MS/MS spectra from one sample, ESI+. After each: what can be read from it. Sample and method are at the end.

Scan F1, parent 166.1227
91.0544: 2, 103.0544: 4, 107.0493: 2, 107.0856: 1, 120.0810: 100 = C8H10N+ loss of C2H6O, 131.0494: 3, 131.0858: 3, 138.0915: 2,
149.0963: 6 = C10H13O+ loss of NH3, 166.1228: 18 = C10H16NO+ precursor
Assignment: Composition C10H16NO+; not identified further. Estimated probability 1.00. RT 74 s.

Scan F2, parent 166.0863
91.0542: 1, 103.0543: 4 = C8H7+ loss of CH5NO2, 107.0491: 1 = C7H7O+ loss of C2H5NO, 120.0809: 100 = C8H10N+ loss of CH2O2, 131.0492: 3 = C9H7O+ loss of H2O + NH3, 131.0857: 1, 138.0914: 3, 149.0599: 1 = C9H9O2+ loss of NH3,
149.0963: 3, 166.0862: 11 = C9H12NO2+ precursor
Assignment: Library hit: Phenylalanine; C9H11NO2; [M+H]+; NC(Cc1ccccc1)C(=O)O. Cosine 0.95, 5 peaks. RT 74 s.

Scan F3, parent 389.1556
197.0923: 10 = C9H13N2O3+ loss of C7H12O6, 226.1315: 5, 241.0822: 5 = C10H13N2O5+ loss of C6H12O4, 270.1214: 7 = C12H18N2O5+•, 283.0931: 6 = C12H15N2O6+ loss of C4H10O3, 283.1292: 7 = C13H19N2O5+ loss of C3H6O4, 296.1008: 5, 314.1114: 6 = C13H18N2O7+•,
329.1348: 55 = C14H21N2O7+ loss of C2H4O2, 389.1560: 100 = C16H25N2O9+ precursor
Assignment: Likely formula C16H24N2O9 ([M+H]+, ion C16H25N2O9+). Estimated probability 0.78. RT 84 s.

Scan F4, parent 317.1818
75.0557: 90 = C2H7N2O+, 84.0446: 21 = C4H6NO+, 86.0966: 19 = C5H12N+, 129.0660: 45 = C5H9N2O2+ loss of C8H16N2O3, 141.0659: 27 = C6H9N2O2+ loss of C7H16N2O3, 152.0344: 43 = C7H6NO3+ loss of C6H19N3O2, 169.0611: 100 = C7H9N2O3+ loss of C6H16N2O2, 186.0876: 91 = C7H12N3O3+ loss of C6H13NO2,
197.1288: 16 = C10H17N2O2+ loss of C3H8N2O3, 243.1345: 26 = C11H19N2O4+ loss of C2H6N2O
Assignment: Likely formula C13H24N4O5 ([M+H]+, ion C13H25N4O5+). Estimated probability 0.98. RT 114 s.
Candidates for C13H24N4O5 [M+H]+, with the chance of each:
- Gly-Gln-Leu, CC(C)CC(NC(=O)C(CCC(N)=O)NC(=O)CN)C(=O)O: 0.24
- Gly-Gln-Ile, CCC(C)C(NC(=O)C(CCC(N)=O)NC(=O)CN)C(=O)O: 0.04
- other: 0.72

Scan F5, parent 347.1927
86.0966: 22 = C5H12N+, 105.0660: 100 = C3H9N2O2+, 132.1020: 18 = C6H14NO2+, 164.0343: 14 = C8H6NO3+ loss of C6H21N3O3, 181.0610: 43 = C8H9N2O3+ loss of C6H18N2O3, 198.0879: 14 = C8H12N3O3+ loss of C6H15NO3, 199.0718: 12 = C8H11N2O4+ loss of C6H16N2O2, 216.0983: 90 = C8H14N3O4+ loss of C6H13NO2,
283.1301: 13 = C13H19N2O5+ loss of CH8N2O, 329.1849: 15
Assignment: Likely formula C14H26N4O6 ([M+H]+, ion C14H27N4O6+). Class: Carboxylic acids and derivatives. Estimated probability 0.99. RT 120 s.

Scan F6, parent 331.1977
84.0444: 11 = C4H6NO+, 86.0966: 19 = C5H12N+, 89.0711: 100 = C3H9N2O+, 132.1021: 16 = C6H14NO2+ loss of C8H13N3O3, 166.0501: 41 = C8H8NO3+ loss of C6H19N3O2, 183.0766: 77 = C8H11N2O3+ loss of C6H16N2O2, 197.1288: 11 = C10H17N2O2+ loss of C4H10N2O3, 200.1032: 95 = C8H14N3O3+ loss of C6H13NO2,
242.1503: 15 = C11H20N3O3+ loss of C3H7NO2, 243.1343: 11 = C11H19N2O4+ loss of C3H8N2O
Assignment: Likely formula C14H26N4O5 ([M+H]+, ion C14H27N4O5+). Class: Polypeptides. Estimated probability 0.98. RT 123 s.

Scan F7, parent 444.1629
84.0446: 12 = C4H6NO+, 136.0759: 18 = C8H10NO+, 152.0569: 81 = C5H6N5O+, 165.0549: 18 = C9H9O3+, 202.0864: 51 = C12H12NO2+, 218.0676: 26 = C9H8N5O2+, 246.0625: 16 = C10H8N5O3+ loss of C9H14N2O3, 248.0921: 15 = C13H14NO4+ loss of C6H8N6O2,
263.0891: 100 = C10H11N6O3+ loss of C9H11NO3, 426.1528: 27 = C19H20N7O5+ loss of H2O
Assignment: Likely formula C19H21N7O6 ([M+H]+, ion C19H22N7O6+). Estimated probability 0.95. RT 136 s.

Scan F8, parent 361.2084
84.0446: 18 = C4H6NO+, 119.0816: 100 = C4H11N2O2+, 178.0501: 10 = C9H8NO3+ loss of C6H21N3O3, 195.0767: 41 = C9H11N2O3+ loss of C6H18N2O3, 197.1283: 8 = C10H17N2O2+ loss of C5H12N2O4, 212.1035: 13 = C9H14N3O3+ loss of C6H15NO3, 230.1139: 86 = C9H16N3O4+ loss of C6H13NO2, 242.1502: 16 = C11H20N3O3+ loss of C4H9NO3,
243.1345: 12 = C11H19N2O4+ loss of C4H10N2O2, 283.1289: 23 = C13H19N2O5+ loss of C2H10N2O
Assignment: Likely formula C15H28N4O6 ([M+H]+, ion C15H29N4O6+). Estimated probability 0.97. RT 140 s.

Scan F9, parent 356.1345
85.0285: 24 = C4H5O2+, 109.0285: 18 = C6H5O2+, 117.0547: 100 = C5H9O3+, 127.0391: 51 = C6H7O3+, 133.0497: 17 = C5H9O4+, 135.0653: 35 = C5H11O4+, 145.0497: 19 = C6H9O4+, 187.0603: 62 = C8H11O5+ loss of C8H11NO3,
205.0708: 57 = C8H13O6+ loss of C8H9NO2, 339.1131: 22
Assignment: Composition C16H22NO8+; not identified further. Estimated probability 0.99. RT 152 s.

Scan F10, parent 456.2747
104.1071: 11 = C5H14NO+, 357.1705: 5 = C21H25O5+ loss of C6H13N, 375.1436: 5, 375.1823: 5, 403.1372: 5, 403.1764: 7, 421.1482: 8, 421.1886: 7,
438.2647: 15 = C27H36NO4+ loss of H2O, 456.2747: 100 = C27H38NO5+ precursor
Assignment: Composition C27H38NO5+; not identified further. Estimated probability 0.91. RT 335 s.

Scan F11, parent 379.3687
81.0702: 44 = C6H9+, 93.0701: 6 = C7H9+, 95.0857: 17 = C7H11+, 137.1327: 16 = C10H17+, 140.1435: 18 = C9H18N+, 157.1702: 14 = C9H21N2+, 308.2952: 14 = C20H38NO+ loss of C4H9N, 361.1669: 6,
362.3423: 5 = C24H44NO+ loss of NH3, 379.3688: 100 = C24H47N2O+ precursor
Assignment: Likely formula C24H46N2O ([M+H]+, ion C24H47N2O+). Estimated probability 0.77. RT 349 s.

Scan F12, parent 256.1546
85.0286: 24 = C4H5O2+ loss of C9H17NO2, 95.0857: 17 = C7H11+ loss of C6H11NO4, 125.0963: 42 = C8H13O+ loss of C5H9NO3, 137.0963: 42 = C9H13O+ loss of C4H9NO3, 139.0755: 18 = C8H11O2+ loss of C5H11NO2, 163.0756: 16 = C10H11O2+ loss of C3H11NO2, 179.1069: 27 = C11H15O2+ loss of C2H7NO2, 197.1175: 21 = C11H17O3+ loss of C2H5NO,
221.1176: 49 = C13H17O3+ loss of H2O + NH3, 239.1282: 100 = C13H19O4+ loss of NH3
Assignment: Composition C13H22NO4+; not identified further. Estimated probability 1.00. RT 365 s.

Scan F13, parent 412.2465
86.0967: 17 = C5H12N+, 104.1071: 96 = C5H14NO+, 184.0737: 100 = C5H15NO4P+, 317.1391: 11, 349.1651: 12, 359.1865: 12, 377.1589: 17, 377.1978: 18,
395.1702: 13, 412.2421: 18 = C18H39NO7P+ precursor
Assignment: Level 3: LPC 10:0 | C18H38NO7P | [M+H]+. RT 439 s.

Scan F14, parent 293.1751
155.1068: 28, 159.1171: 24 = C12H15+ loss of C5H10O4, 173.1327: 39, 187.1120: 29 = C13H15O+ loss of C4H10O3, 201.1275: 33 = C14H17O+ loss of C3H8O3, 229.1588: 48 = C16H21O+ loss of CH2O2 + H2O, 247.1694: 81 = C16H23O2+ loss of CH2O2, 257.1541: 36 = C17H21O2+ loss of 2 H2O,
275.1644: 59 = C17H23O3+ loss of H2O, 293.1749: 100 = C17H25O4+ precursor
Assignment: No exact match. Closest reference: Damsin, C=C1C(=O)OC2C1CCC(C)C1CCC(=O)C12C ([M+H]+ 249.1485), shifted by +44.0262 (+C2H4O). That gives C17H24O4 ([M+H]+). Treat the relationship as a lead only. RT 464 s.

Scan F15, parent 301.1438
85.0286: 15 = C4H5O2+, 107.0855: 8 = C8H11+ loss of C10H10O4, 213.1275: 10 = C15H17O+ loss of C3H4O3, 217.1224: 9 = C14H17O2+ loss of C4H4O2, 241.1220: 14 = C16H17O2+ loss of C2H4O2, 243.1019: 7 = C15H15O3+ loss of C3H6O, 255.1376: 9 = C17H19O2+ loss of CH2O2, 283.1332: 12 = C18H19O3+ loss of H2O,
283.1695: 10, 301.1440: 100 = C18H21O4+ precursor
Assignment: Composition C18H21O4+; not identified further. Estimated probability 0.99. RT 480 s.

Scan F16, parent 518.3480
81.0701: 8 = C6H9+, 91.0543: 7 = C7H7+, 107.0857: 8 = C8H11+, 111.0444: 13 = C6H7O2+, 119.0856: 8 = C9H11+, 133.1013: 9 = C10H13+, 153.0551: 8 = C8H9O3+, 219.1012: 9 = C13H15O3+,
500.3369: 25 = C30H46NO5+ loss of H2O, 518.3489: 100 = C30H48NO6+ precursor
Assignment: Composition C30H48NO6+; not identified further. Estimated probability 0.98. RT 488 s.

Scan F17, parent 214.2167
81.0701: 17 = C6H9+ loss of C7H19NO, 83.0858: 7 = C6H11+ loss of C7H17NO, 95.0856: 19 = C7H11+ loss of C6H17NO, 97.1013: 6 = C7H13+ loss of C6H15NO, 100.1123: 7 = C6H14N+ loss of C7H14O, 109.1014: 11 = C8H13+ loss of C5H15NO, 123.1169: 3, 169.1703: 3,
196.2060: 4 = C13H26N+ loss of H2O, 214.2166: 100 = C13H28NO+ precursor
Assignment: Likely formula C13H27NO ([M+H]+, ion C13H28NO+). Estimated probability 0.96. RT 493 s.
Candidates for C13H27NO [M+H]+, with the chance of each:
- 2-aminotridec-4-en-1-ol, CCCCCCCCC=CCC(N)CO: 0.23
- 13-aminotridecan-2-one, CC(=O)CCCCCCCCCCCN: 0.13
- 11-(oxiran-2-yl)undecan-1-amine, NCCCCCCCCCCCC1CO1: 0.08
- other: 0.56

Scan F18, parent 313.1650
109.0649: 29 = C7H9O+, 115.0391: 31 = C5H7O3+ loss of C11H18O3, 121.1013: 82 = C9H13+ loss of C7H12O6, 141.0550: 33 = C7H9O3+ loss of C9H16O3, 141.0910: 29 = C8H13O2+ loss of C8H12O4, 147.0803: 31 = C10H11O+ loss of C6H14O5, 183.1019: 100 = C10H15O3+ loss of C6H10O3, 193.0864: 38 = C11H13O3+ loss of C5H12O3,
217.1226: 25 = C14H17O2+ loss of C2H8O4, 295.1541: 27 = C16H23O5+ loss of H2O
Assignment: Composition C16H25O6+; not identified further. Estimated probability 0.99. RT 499 s.

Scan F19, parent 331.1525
107.0856: 11 = C8H11+, 119.0856: 11 = C9H11+, 135.0805: 11 = C9H11O+ loss of C8H13NaO4, 157.1014: 10 = C12H13+ loss of C5H11NaO5, 183.1358: 36 = C9H20NaO2+ loss of C8H4O3, 217.1228: 15 = C14H17O2+ loss of C3H7NaO3, 271.1697: 13, 285.1856: 11,
313.1802: 25, 331.1523: 100 = C17H24NaO5+ precursor
Assignment: Likely formula C17H24O5 ([M+Na]+, ion C17H24NaO5+). Estimated probability 0.91. RT 500 s.

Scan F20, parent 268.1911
95.0857: 7 = C7H11+ loss of C8H15NO3, 135.1170: 24 = C10H15+ loss of C5H11NO3, 137.1325: 4 = C10H17+ loss of C5H9NO3, 173.1327: 6 = C13H17+ loss of C2H9NO3, 177.0911: 5, 187.1483: 4 = C14H19+ loss of CH7NO3, 205.1591: 5 = C14H21O+ loss of CH5NO2, 215.1435: 7 = C15H19O+ loss of 2 H2O + NH3,
233.1539: 47 = C15H21O2+ loss of H2O + NH3, 251.1645: 100 = C15H23O3+ loss of NH3
Assignment: Likely formula C15H22O3 ([M+NH4]+, ion C15H26NO3+). Estimated probability 0.99. RT 501 s.

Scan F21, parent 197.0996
79.0545: 3 = C6H7+ loss of C5H10OS, 89.0421: 14 = C4H9S+ loss of C7H8O, 105.0700: 3, 107.0857: 46 = C8H11+ loss of C3H6OS, 113.0421: 3 = C6H9S+ loss of C5H8O, 149.0964: 8 = C10H13O+ loss of CH4S, 153.0734: 4 = C9H13S+ loss of C2H4O, 155.0531: 6 = C8H11OS+ loss of C3H6,
155.0890: 72 = C9H15S+ loss of C2H2O, 197.0997: 100 = C11H17OS+ precursor
Assignment: Composition C11H17OS+; not identified further. Estimated probability 0.92. RT 510 s.

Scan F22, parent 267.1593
121.1014: 56 = C9H13+ loss of C6H10O4, 161.0963: 26 = C11H13O+ loss of C4H10O3, 165.0913: 28 = C10H13O2+ loss of C5H10O2, 175.1120: 37 = C12H15O+ loss of C3H8O3, 203.1434: 100 = C14H19O+ loss of CH2O2 + H2O, 207.1380: 40 = C13H19O2+ loss of C2H4O2, 221.1539: 48 = C14H21O2+ loss of CH2O2, 231.1383: 56 = C15H19O2+ loss of 2 H2O,
235.1333: 59 = C14H19O3+ loss of CH4O, 249.1487: 55 = C15H21O3+ loss of H2O
Assignment: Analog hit: Psilostachyin B | C=C1C(=O)OC2C1CCC(C)=C1CCC(=O)OC12C | [M+H]+ | delta +4.0313 | +H4. So [M+H]+ of C15H22O4. The scaffold is a hypothesis. RT 513 s.

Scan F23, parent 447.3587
84.0810: 59 = C5H10N+, 95.0857: 5 = C7H11+, 114.0916: 33 = C6H12NO+, 143.1181: 100 = C7H15N2O+, 145.1015: 5 = C11H13+, 187.1085: 6 = C8H15N2O3+, 211.1808: 78 = C12H23N2O+, 255.1708: 9 = C13H23N2O3+ loss of C14H24,
403.3690: 48 = C26H47N2O+ loss of CO2, 447.3600: 28 = C27H47N2O3+ precursor
Assignment: Composition C27H47N2O3+; not identified further. Estimated probability 0.96. RT 517 s.

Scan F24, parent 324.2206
81.0702: 13 = C6H9+, 95.0857: 20 = C7H11+, 105.9959: 9 = C2H4NO2S+, 109.1014: 13 = C8H13+, 124.0065: 66 = C2H6NO3S+, 224.2377: 11 = C15H30N+ loss of H4O4S, 289.1781: 11, 306.2102: 100 = C15H32NO3S+ loss of H2O,
307.1885: 10, 324.2161: 24
Assignment: Likely formula C15H33NO4S ([M+H]+, ion C15H34NO4S+). Estimated probability 0.96. RT 523 s.
Candidates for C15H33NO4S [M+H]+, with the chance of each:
- CCCCCCCCCCCCC(O)C(N)CS(=O)(=O)O (in silico): 0.13
- CC(C)CCCCCCCCCC(O)C(N)CS(=O)(=O)O (in silico): 0.03
- other: 0.84

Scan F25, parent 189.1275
119.0858: 6 = C9H11+ loss of C4H6O, 131.0859: 2 = C10H11+ loss of C3H6O, 133.1015: 3 = C10H13+ loss of C3H4O, 147.0807: 7 = C10H11O+ loss of C3H6, 147.1171: 4 = C11H15+ loss of C2H2O, 161.0964: 6 = C11H13O+ loss of C2H4, 161.1327: 4 = C12H17+ loss of CO, 171.1168: 3 = C13H15+ loss of H2O,
174.1042: 13 = C12H14O+•, 189.1276: 100 = C13H17O+ precursor
Assignment: Composition C13H17O+; not identified further. Estimated probability 1.00. RT 534 s.

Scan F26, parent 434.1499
81.0701: 50 = C6H9+, 109.0650: 100 = C7H9O+, 126.0915: 66 = C7H12NO+, 133.1013: 17 = C10H13+, 159.0806: 22 = C11H11O+, 161.0962: 24 = C11H13O+, 195.0573: 34 = C11H12ClO+, 223.0524: 20 = C12H12ClO2+,
305.1306: 32 = C18H22ClO2+ loss of C2H8ClNO3, 416.1395: 56 = C20H28Cl2NO4+ loss of H2O
Assignment: Likely formula C20H29Cl2NO5 ([M+H]+, ion C20H30Cl2NO5+). Estimated probability 0.90. RT 547 s.

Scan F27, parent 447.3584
81.0701: 24 = C6H9+, 95.0857: 20 = C7H11+, 107.0856: 17 = C8H11+, 109.1013: 15 = C8H13+, 114.0916: 100 = C6H12NO+, 121.1013: 15 = C9H13+, 131.1181: 85 = C6H15N2O+, 199.1804: 15 = C11H23N2O+,
403.3689: 61 = C26H47N2O+ loss of CO2, 447.3608: 21 = C27H47N2O3+ precursor
Assignment: Likely formula C27H46N2O3 ([M+H]+, ion C27H47N2O3+). Estimated probability 0.73. RT 552 s.

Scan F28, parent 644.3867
84.0446: 13, 95.0856: 18 = C7H11+, 102.0551: 67, 109.1014: 12 = C8H13+, 211.2058: 19 = C14H27O+, 212.1284: 12 = C11H18NO3+, 285.2427: 100 = C17H33O3+, 303.2535: 30 = C17H35O4+,
562.3755: 13, 644.3939: 20
Assignment: Composition C29H58NO14+; not identified further. Estimated probability 0.99. RT 567 s.

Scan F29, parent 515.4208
81.0701: 10 = C6H9+, 95.0856: 7 = C7H11+, 114.0915: 65 = C6H12NO+, 131.1180: 56 = C6H15N2O+, 143.1180: 7 = C7H15N2O+, 199.1805: 6 = C11H23N2O+, 403.3687: 24 = C26H47N2O+ loss of C6H8O2, 452.0975: 7,
471.4313: 100 = C31H55N2O+ loss of CO2, 515.4256: 7 = C32H55N2O3+ precursor
Assignment: Likely formula C32H54N2O3 ([M+H]+, ion C32H55N2O3+). Estimated probability 0.94. RT 584 s.

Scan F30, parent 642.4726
79.0544: 13 = C6H7+, 93.0701: 14 = C7H9+, 95.0493: 15 = C6H7O+, 107.0854: 19 = C8H11+, 109.1011: 14 = C8H13+, 119.0856: 13 = C9H11+, 121.1012: 13 = C9H13+, 133.1012: 15 = C10H13+,
624.4625: 39 = C39H62NO5+ loss of H2O, 642.4735: 100 = C39H64NO6+ precursor
Assignment: Composition C39H64NO6+; not identified further. Estimated probability 0.97. RT 588 s.

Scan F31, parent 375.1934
81.0701: 36 = C6H9+, 95.0858: 48 = C7H11+, 107.0857: 57 = C8H11+, 109.1013: 100 = C8H13+, 119.0858: 45 = C9H11+, 121.1014: 37 = C9H13+, 133.1012: 50 = C10H13+, 159.1169: 50 = C12H15+,
201.1639: 41 = C15H21+ loss of C5H11KO4, 247.1696: 55 = C16H23O2+ loss of C4H9KO2
Assignment: Composition C20H32KO4+; not identified further. Estimated probability 0.90. RT 591 s.

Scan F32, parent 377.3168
81.0701: 11 = C6H9+, 95.0857: 13 = C7H11+, 107.0857: 9 = C8H11+, 109.1014: 10 = C8H13+, 113.1076: 10 = C6H13N2+, 114.0915: 62 = C6H12NO+, 121.1013: 6 = C9H13+, 131.1181: 40 = C6H15N2O+,
143.1180: 8 = C7H15N2O+, 173.1287: 100 = C8H17N2O2+
Assignment: Likely formula C23H40N2O2 ([M+H]+, ion C23H41N2O2+). Estimated probability 0.96. RT 605 s.

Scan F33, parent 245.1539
137.0964: 8 = C9H13O+ loss of C7H8O, 149.0964: 11 = C10H13O+ loss of C6H8O, 157.1015: 8 = C12H13+ loss of C4H8O2, 161.0962: 9 = C11H13O+ loss of C5H8O, 171.1169: 9 = C13H15+ loss of C3H6O2, 185.1326: 17 = C14H17+ loss of C2H4O2, 199.1481: 8 = C15H19+ loss of CH2O2, 203.1060: 8 = C13H15O2+ loss of C3H6,
227.1432: 16 = C16H19O+ loss of H2O, 245.1539: 100 = C16H21O2+ precursor
Assignment: Composition C16H21O2+; not identified further. Estimated probability 1.00. RT 607 s.

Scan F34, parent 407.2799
81.0702: 53 = C6H9+, 93.0701: 39 = C7H9+, 95.0492: 36 = C6H7O+, 95.0855: 52 = C7H11+, 107.0856: 69 = C8H11+, 109.1013: 100 = C8H13+, 121.1013: 52 = C9H13+, 133.1013: 52 = C10H13+,
145.1013: 43 = C11H13+, 159.1170: 40 = C12H15+
Assignment: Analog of 5-(4-acetyloxy-3-hydroxy-2,5,5,8a-tetramethyl-3,4,4a,6,7,8-hexahydronaphthalen-1-yl)-3-methylpentanoic acid (CC(=O)OC1C(O)C(C)=C(CCC(C)CC(=O)O)C2(C)CCCC(C)(C)C12); mass difference +26.0157, +C2H2. So [M+H]+ of C24H38O5. Treat the relationship as a lead only. RT 608 s.

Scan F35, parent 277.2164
95.0856: 22 = C7H11+ loss of C11H18O2, 107.0856: 10 = C8H11+ loss of C10H18O2, 121.1013: 100 = C9H13+ loss of C9H16O2, 123.1170: 27 = C9H15+ loss of C9H14O2, 139.1119: 43 = C9H15O+ loss of C9H14O, 147.1170: 22 = C11H15+ loss of C7H14O2, 217.1589: 62 = C15H21O+ loss of C3H8O, 245.1537: 15,
259.2058: 44 = C18H27O+ loss of H2O, 277.2165: 33 = C18H29O2+ precursor
Assignment: Composition C18H29O2+; not identified further. Possibly formed in the source. Estimated probability 1.00. RT 613 s.

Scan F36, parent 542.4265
85.1014: 30 = C6H13+, 89.0599: 100 = C4H9O2+, 104.1070: 8, 131.1069: 10 = C7H15O2+, 133.0860: 46 = C6H13O3+, 177.1126: 15 = C8H17O4+, 184.0736: 9, 229.2167: 10 = C14H29O2+,
239.1494: 8 = C10H23O6+, 283.1736: 8
Assignment: Likely formula C27H56O9 ([M+NH4]+, ion C27H60NO9+). Estimated probability 0.94. RT 623 s.
Candidates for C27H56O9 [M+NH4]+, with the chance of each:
- CCCCCCCCCCCOCCOCCOCCOCCOCCOCCOCCOCCO: 0.52
- other: 0.48

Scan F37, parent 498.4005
85.1014: 24 = C6H13+, 87.0442: 6 = C4H7O2+, 89.0599: 100 = C4H9O2+, 102.0551: 29, 131.1069: 15 = C7H15O2+, 133.0861: 23 = C6H13O3+, 177.1126: 11 = C8H17O4+, 195.1228: 7 = C8H19O5+,
229.2165: 16 = C14H29O2+, 309.2421: 6
Assignment: Composition C25H56NO8+; not identified further. Estimated probability 1.00. RT 624 s.

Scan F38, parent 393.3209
81.0700: 34 = C6H9+, 85.1014: 100 = C6H13+, 89.0598: 81, 95.0855: 29 = C7H11+, 107.0857: 31 = C8H11+, 109.1013: 34 = C8H13+, 121.1013: 34 = C9H13+, 133.0863: 30,
163.1117: 39 = C11H15O+, 181.1224: 32 = C11H17O2+
Assignment: Likely formula C21H44O6 ([M+H]+, ion C21H45O6+). Estimated probability 0.91. RT 628 s.

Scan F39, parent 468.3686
83.0858: 7 = C6H11+, 85.1014: 50 = C6H13+, 87.0442: 7 = C4H7O2+, 89.0599: 100, 131.1068: 11 = C7H15O2+, 133.0860: 7, 177.1123: 7, 195.1746: 7 = C13H23O+,
229.2166: 19 = C14H29O2+, 273.2426: 7 = C16H33O3+ loss of C11H17NO2
Assignment: Composition C27H50NO5+; not identified further. Estimated probability 0.92. RT 636 s.

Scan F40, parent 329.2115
81.0701: 83 = C6H9+, 93.0700: 41 = C7H9+, 107.0857: 23 = C8H11+, 109.0649: 35 = C7H9O+, 119.0858: 27 = C9H11+, 137.0599: 25 = C8H9O2+ loss of C13H20O, 145.1013: 33 = C11H13+ loss of C10H16O3, 159.1168: 23 = C12H15+ loss of C9H14O3,
297.1854: 29, 329.2108: 100 = C21H29O3+ precursor
Assignment: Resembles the [M+H]+ spectrum of dydrogesterone (CC(=O)C1CCC2C3C=CC4=CC(=O)CCC4(C)C3CCC12C, m/z 313.2162); the precursor differs by +O. Formula C21H28O3, [M+H]+. The scaffold is a hypothesis. RT 639 s.

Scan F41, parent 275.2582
81.0701: 9 = C6H9+ loss of C10H26O3, 85.1013: 100 = C6H13+ loss of C10H22O3, 99.0807: 9 = C6H11O+ loss of C10H24O2, 117.0909: 12 = C6H13O2+ loss of C10H22O, 119.0855: 8, 136.0885: 8, 147.1161: 8, 163.1118: 10,
201.1632: 7, 205.1588: 7
Assignment: Likely formula C16H34O3 ([M+H]+, ion C16H35O3+). Class: Organooxygen compounds. Estimated probability 0.94. RT 649 s.

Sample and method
Source given for the study: Ocean Environmental Samples
Mass spectrometer: Q Exactive
Method: Q Exactive
Study: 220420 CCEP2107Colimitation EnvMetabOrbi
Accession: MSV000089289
